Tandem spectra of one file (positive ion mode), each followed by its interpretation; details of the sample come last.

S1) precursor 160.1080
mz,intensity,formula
86.0601,6,C4H8NO+
100.0757,5,C5H10NO+
101.0598,100,C5H9O2+
113.9637,3,
114.0914,2,
118.0862,9,C5H12NO2+
128.0818,5,C5H10N3O+
142.0864,2,
143.0814,2,
160.1080,56,C6H14N3O2+ precursor
ID: Likely formula C6H13N3O2 ([M+H]+, ion C6H14N3O2+). Class: Carboxylic acids and derivatives. Estimated probability 1.00. tR 30 s.
Ranked candidates for C6H13N3O2 [M+H]+: Guanidinobutyric acid methyl ester, COC(=O)CCCNC(=N)N, p=38%; delta-guanidinovaleric acid, N=C(N)NCCCCC(=O)O, p=7%; something else, p=55%

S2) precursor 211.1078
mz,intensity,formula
86.0602,9,C4H8NO+
98.0601,5,C5H8NO+
112.0758,3,C6H10NO+
114.0550,8,C5H8NO2+
165.1024,11,C9H13N2O+
179.1176,3,
183.1129,3,C9H15N2O2+
193.0972,7,C10H13N2O2+
193.1335,6,
211.1078,100,C10H15N2O3+ precursor
ID: The ion is C10H15N2O3+. Estimated probability 0.99. tR 32 s.
Ranked candidates for C10H14N2O3 [M+H]+: Cyclic-Pro-hyp, O=C1C2CC(O)CN2C(=O)C2CCCN12, p=20%; Pelopurin A, O=C1C2CCCN2C(=O)C2(O)CCCN12, p=3%; something else, p=77%

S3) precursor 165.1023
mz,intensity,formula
103.0542,1,
120.0808,100,C8H10N+
123.0439,3,
123.0917,2,
137.0709,3,
137.1073,4,C8H13N2+
147.0551,2,
147.0915,7,C9H11N2+
148.0758,2,
165.1020,67,C9H13N2O+ precursor
ID: The ion is C9H13N2O+. Estimated probability 1.00. tR 32 s.

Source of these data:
Source: Homo sapiens
MS platform: Q Exactive
Method: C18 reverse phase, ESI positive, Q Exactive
Clinical group: no disease reported
Extract: methanol-water (1:1)
Material: tooth powder
Data set: phase2 1000 teeth
